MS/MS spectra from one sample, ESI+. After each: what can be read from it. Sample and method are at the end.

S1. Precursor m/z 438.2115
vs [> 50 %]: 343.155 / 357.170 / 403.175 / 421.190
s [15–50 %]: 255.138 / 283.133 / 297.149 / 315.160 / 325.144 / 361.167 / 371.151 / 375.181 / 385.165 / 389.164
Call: Fragment formulas: 403.175 C22H27O7+, 357.170 C21H25O5+, 343.155 C20H23O5+. The ion is C22H32NO8+. Likely class: Prenol lipids. (p = 1.00). Elutes at 6.7 min.

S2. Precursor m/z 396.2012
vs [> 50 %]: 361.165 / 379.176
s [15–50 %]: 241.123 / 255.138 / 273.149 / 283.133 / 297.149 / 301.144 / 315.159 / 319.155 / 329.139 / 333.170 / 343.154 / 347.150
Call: Fragments: 379.176 C20H27O7+, 361.165 C20H25O6+, 333.170 C19H25O5+, 301.144 C18H21O4+. Ion C20H30NO7+, likely [M+NH4]+ of C20H26O7; structure open. (p = 0.99). Elutes at 6.9 min.

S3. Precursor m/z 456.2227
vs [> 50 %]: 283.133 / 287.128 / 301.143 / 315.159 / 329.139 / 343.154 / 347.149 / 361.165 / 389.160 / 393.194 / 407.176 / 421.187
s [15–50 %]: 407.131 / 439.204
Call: Assigned ions: 421.187 C22H29O8+, 389.160 C21H25O7+, 361.165 C20H25O6+, 329.139 C19H21O5+. Ion C22H34NO9+, likely [M+NH4]+ of C22H30O9; structure open. (p = 0.97). Elutes at 7.4 min.

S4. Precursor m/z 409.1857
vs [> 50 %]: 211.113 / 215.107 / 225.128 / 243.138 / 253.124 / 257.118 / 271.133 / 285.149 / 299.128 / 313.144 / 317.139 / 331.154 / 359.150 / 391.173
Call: Fragments: 313.144 C19H21O4+, 299.128 C18H19O4+, 285.149 C18H21O3+, 271.133 C17H19O3+. The ion is C21H29O8+. (p = 1.00). Elutes at 7.3 min.

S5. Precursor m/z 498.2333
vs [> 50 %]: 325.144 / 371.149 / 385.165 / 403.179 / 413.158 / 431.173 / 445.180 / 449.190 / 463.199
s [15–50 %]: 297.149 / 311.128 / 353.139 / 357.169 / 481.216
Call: Fragment formulas: 463.199 C24H31O9+, 385.165 C22H25O6+. The ion is C24H36NO10+. (p = 1.00). Elutes at 7.0 min.

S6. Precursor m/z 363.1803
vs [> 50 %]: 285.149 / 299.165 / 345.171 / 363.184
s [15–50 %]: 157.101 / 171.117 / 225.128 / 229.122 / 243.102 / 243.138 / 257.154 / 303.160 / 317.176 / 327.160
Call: No confident match or formula. Elutes at 7.2 min.

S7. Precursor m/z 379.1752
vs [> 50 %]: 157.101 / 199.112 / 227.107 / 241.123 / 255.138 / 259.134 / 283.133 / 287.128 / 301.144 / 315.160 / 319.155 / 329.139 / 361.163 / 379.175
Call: The ion is C20H27O7+. (p = 1.00). Elutes at 7.6 min.

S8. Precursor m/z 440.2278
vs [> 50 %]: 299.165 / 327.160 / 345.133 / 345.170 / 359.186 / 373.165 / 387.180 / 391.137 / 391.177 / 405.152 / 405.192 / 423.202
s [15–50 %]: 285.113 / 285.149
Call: Main product ions: 423.202 C22H31O8+, 405.192 C22H29O7+, 391.177 C21H27O7+, 373.165 C21H25O6+, 345.170 C20H25O5+, 327.160 C20H23O4+. Ion C22H34NO8+, likely [M+NH4]+ of C22H30O8; structure open. (p = 0.98). Elutes at 7.4 min.

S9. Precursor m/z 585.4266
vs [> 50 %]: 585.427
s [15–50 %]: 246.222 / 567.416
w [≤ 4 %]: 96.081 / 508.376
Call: Peaks explained: 567.416 C35H55N2O4+, 246.222 C17H28N+. The ion is C35H57N2O5+. (p = 0.99). Elutes at 7.6 min.

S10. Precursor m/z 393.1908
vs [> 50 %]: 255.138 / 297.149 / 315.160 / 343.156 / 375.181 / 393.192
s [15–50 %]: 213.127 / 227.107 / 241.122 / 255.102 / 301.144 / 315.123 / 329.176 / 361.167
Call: The ion is C21H29O7+. (p = 1.00). Elutes at 7.5 min.

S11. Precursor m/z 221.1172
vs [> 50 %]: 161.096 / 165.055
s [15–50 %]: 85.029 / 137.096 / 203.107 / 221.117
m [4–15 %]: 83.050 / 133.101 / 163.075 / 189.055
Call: Fragment formulas: 165.055 C9H9O3+, 161.096 C11H13O+. The ion is C13H17O3+. (p = 1.00). Elutes at 6.6 min.

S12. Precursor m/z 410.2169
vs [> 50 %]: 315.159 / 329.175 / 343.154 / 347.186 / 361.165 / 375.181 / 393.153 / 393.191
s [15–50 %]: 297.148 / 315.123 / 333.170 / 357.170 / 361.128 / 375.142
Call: Fragment formulas: 393.191 C21H29O7+, 375.181 C21H27O6+, 361.165 C20H25O6+, 347.186 C20H27O5+, 343.154 C20H23O5+, 315.159 C19H23O4+. Ion C21H32NO7+, likely [M+NH4]+ of C21H28O7; structure open. (p = 0.94). Elutes at 7.5 min.

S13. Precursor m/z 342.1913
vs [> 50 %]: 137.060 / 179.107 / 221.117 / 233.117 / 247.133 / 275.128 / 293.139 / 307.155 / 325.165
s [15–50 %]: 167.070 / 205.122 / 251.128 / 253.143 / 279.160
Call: Assigned ions: 307.155 C17H23O5+, 233.117 C14H17O3+. The ion is C17H28NO6+. (p = 1.00). Elutes at 7.7 min.

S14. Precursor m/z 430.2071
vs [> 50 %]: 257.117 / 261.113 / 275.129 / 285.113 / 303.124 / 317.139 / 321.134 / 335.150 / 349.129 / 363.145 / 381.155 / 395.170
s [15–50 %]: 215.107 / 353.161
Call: Ion C20H32NO9+, likely [M+NH4]+ of C20H28O9; structure open. (p = 0.96). Elutes at 7.2 min.

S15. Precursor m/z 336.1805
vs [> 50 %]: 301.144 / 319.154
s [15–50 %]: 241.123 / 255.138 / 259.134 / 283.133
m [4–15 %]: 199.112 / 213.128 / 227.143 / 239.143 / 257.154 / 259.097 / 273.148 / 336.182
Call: Fragments: 319.154 C18H23O5+, 301.144 C18H21O4+, 283.133 C18H19O3+, 259.134 C16H19O3+, 255.138 C17H19O2+, 241.123 C16H17O2+. Ion C18H26NO5+, likely [M+NH4]+ of C18H22O5; structure open. (p = 0.99). Elutes at 7.0 min.

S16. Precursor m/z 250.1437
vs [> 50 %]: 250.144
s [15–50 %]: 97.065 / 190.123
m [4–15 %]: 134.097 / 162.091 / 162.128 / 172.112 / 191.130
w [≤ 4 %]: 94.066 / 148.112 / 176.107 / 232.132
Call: Fragments: 190.123 C12H16NO+, 172.112 C12H14N+, 162.128 C11H16N+, 162.091 C10H12NO+, 134.097 C9H12N+, 97.065 C6H9O+. The ion is C14H20NO3+. (p = 1.00). Elutes at 7.1 min.

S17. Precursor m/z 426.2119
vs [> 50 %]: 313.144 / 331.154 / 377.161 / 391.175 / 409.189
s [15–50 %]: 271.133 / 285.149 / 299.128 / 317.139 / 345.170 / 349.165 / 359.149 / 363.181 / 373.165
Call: Peaks explained: 391.175 C21H27O7+, 331.154 C19H23O5+. Ion C21H32NO8+, likely [M+NH4]+ of C21H28O8; structure open. (p = 0.98). Elutes at 7.1 min.

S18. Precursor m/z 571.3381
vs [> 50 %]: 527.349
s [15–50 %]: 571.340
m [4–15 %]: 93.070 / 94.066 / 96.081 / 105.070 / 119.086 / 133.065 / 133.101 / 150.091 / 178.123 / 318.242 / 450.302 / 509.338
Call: Fragment formulas: 527.349 C31H47N2O5+, 178.123 C11H16NO+. Ion C32H47N2O7+, likely [M+H]+ of C32H46N2O7; structure open. (p = 0.90). Elutes at 6.8 min.

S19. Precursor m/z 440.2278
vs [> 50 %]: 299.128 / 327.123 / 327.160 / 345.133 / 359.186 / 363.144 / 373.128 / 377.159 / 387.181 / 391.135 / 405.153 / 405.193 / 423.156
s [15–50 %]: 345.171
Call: Fragment formulas: 405.193 C22H29O7+, 387.181 C22H27O6+. Ion C22H34NO8+, likely [M+NH4]+ of C22H30O8; structure open. (p = 1.00). Elutes at 6.6 min.

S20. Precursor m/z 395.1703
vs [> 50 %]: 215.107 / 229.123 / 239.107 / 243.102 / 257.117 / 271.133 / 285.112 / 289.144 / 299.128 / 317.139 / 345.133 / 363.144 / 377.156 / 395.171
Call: Fragments: 363.144 C19H23O7+, 317.139 C18H21O5+, 285.112 C17H17O4+, 271.133 C17H19O3+, 257.117 C16H17O3+, 229.123 C15H17O2+. Ion C20H27O8+, likely [M+H]+ of C20H26O8; structure open. (p = 0.96). Elutes at 6.9 min.

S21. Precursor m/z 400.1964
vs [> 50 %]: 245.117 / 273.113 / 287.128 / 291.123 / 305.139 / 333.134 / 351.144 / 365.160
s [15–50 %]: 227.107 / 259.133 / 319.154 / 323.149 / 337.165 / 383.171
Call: Fragment formulas: 365.160 C19H25O7+, 351.144 C18H23O7+, 333.134 C18H21O6+, 305.139 C17H21O5+. Ion C19H30NO8+, likely [M+NH4]+ of C19H26O8; structure open. (p = 0.98). Elutes at 7.1 min.

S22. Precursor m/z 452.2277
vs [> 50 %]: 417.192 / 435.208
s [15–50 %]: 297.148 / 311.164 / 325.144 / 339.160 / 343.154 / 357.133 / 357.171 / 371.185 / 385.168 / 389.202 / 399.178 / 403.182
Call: Fragment formulas: 417.192 C23H29O7+, 357.171 C21H25O5+, 343.154 C20H23O5+, 339.160 C21H23O4+, 325.144 C20H21O4+, 311.164 C20H23O3+. Ion C23H34NO8+, likely [M+NH4]+ of C23H30O8; structure open. Likely class: Prenol lipids. (p = 0.95). Elutes at 7.4 min.

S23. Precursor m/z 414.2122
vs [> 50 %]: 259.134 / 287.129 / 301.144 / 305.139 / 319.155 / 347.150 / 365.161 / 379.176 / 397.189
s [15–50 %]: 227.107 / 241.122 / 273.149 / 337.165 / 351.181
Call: Peaks explained: 379.176 C20H27O7+, 365.161 C19H25O7+. Ion C20H32NO8+, likely [M+NH4]+ of C20H28O8; structure open. (p = 0.98). Elutes at 7.7 min.

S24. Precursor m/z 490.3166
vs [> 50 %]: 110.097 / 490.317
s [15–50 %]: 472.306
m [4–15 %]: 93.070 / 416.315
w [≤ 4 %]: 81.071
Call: Fragments: 472.306 C28H42NO5+, 110.097 C7H12N+. The ion is C28H44NO6+. (p = 1.00). Elutes at 7.1 min.

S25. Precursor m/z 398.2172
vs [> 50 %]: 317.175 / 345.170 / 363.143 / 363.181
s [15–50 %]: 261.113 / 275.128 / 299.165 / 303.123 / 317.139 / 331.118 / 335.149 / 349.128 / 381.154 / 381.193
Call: Peaks explained: 363.181 C20H27O6+, 345.170 C20H25O5+. Ion C20H32NO7+, likely [M+NH4]+ of C20H28O7; structure open. (p = 0.98). Elutes at 6.5 min.

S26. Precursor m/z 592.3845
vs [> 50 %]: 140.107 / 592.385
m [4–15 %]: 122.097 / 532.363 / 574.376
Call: Assigned ions: 574.376 C33H52NO7+, 140.107 C8H14NO+, 122.097 C8H12N+. The ion is C33H54NO8+. (p = 0.91). Elutes at 7.0 min.

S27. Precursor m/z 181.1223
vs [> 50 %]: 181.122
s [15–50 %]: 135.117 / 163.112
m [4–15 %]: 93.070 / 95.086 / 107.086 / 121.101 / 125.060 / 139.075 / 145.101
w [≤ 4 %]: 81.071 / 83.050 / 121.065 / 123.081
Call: Losses: H2O (water) to 163.112, CH2O2 (formic acid (or H2O + CO)) to 135.117. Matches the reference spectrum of Dihydroactinidiolide. Formula C11H16O2, ion [M+H]+, structure C1(=O)C=C2C(C)(C)CCCC2(C)O1. Stereochemistry is not determined. Compound class: Organoheterocyclic compounds / Benzofurans. Elutes at 7.8 min.

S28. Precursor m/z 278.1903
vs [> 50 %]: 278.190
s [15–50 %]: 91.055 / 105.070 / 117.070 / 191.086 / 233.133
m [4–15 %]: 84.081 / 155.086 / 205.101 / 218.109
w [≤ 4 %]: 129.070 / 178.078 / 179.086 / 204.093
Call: Peaks explained: 233.133 C18H17+, 91.055 C7H7+. The ion is C20H24N+. Likely class: Dibenzocycloheptenes. (p = 1.00). Elutes at 7.5 min.

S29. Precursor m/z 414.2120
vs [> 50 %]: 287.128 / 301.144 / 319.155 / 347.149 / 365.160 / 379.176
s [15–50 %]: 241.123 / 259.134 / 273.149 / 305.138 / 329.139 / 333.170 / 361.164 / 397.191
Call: Assigned ions: 379.176 C20H27O7+, 347.149 C19H23O6+. Ion C20H32NO8+, likely [M+NH4]+ of C20H28O8; structure open. (p = 1.00). Elutes at 7.3 min.

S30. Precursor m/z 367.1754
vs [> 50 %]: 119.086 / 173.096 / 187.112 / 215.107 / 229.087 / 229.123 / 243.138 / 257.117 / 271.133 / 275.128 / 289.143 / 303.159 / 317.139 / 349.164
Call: Peaks explained: 289.143 C17H21O4+, 271.133 C17H19O3+, 229.123 C15H17O2+, 215.107 C14H15O2+. The ion is C19H27O7+. (p = 1.00). Elutes at 7.2 min.

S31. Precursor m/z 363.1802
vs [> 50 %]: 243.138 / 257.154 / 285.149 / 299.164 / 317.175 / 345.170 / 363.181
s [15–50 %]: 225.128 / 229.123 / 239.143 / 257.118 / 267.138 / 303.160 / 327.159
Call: Assigned ions: 345.170 C20H25O5+, 285.149 C18H21O3+. The ion is C20H27O6+. (p = 1.00). Elutes at 7.3 min.

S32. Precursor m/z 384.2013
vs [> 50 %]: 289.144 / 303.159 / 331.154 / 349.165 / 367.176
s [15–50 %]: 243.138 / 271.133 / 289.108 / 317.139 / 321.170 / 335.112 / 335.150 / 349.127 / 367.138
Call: Fragments: 367.176 C19H27O7+, 349.165 C19H25O6+, 303.159 C18H23O4+, 289.144 C17H21O4+. Ion C19H30NO7+, likely [M+NH4]+ of C19H26O7; structure open. (p = 0.98). Elutes at 6.6 min.

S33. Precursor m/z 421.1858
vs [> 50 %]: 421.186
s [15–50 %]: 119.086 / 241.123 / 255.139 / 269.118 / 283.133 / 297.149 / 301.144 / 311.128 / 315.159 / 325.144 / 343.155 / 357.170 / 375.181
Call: Fragment formulas: 375.181 C21H27O6+, 357.170 C21H25O5+, 343.155 C20H23O5+. The ion is C22H29O8+. (p = 1.00). Elutes at 7.4 min.

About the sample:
Source given for the study: environmental samples
Acquired on: Q Exactive
Study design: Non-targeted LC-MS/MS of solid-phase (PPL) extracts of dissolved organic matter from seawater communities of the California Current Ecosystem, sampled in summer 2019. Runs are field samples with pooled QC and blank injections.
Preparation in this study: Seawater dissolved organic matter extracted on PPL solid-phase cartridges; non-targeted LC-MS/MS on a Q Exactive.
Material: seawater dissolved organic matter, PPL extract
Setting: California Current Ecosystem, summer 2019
Extract: PPL solid-phase extraction
Data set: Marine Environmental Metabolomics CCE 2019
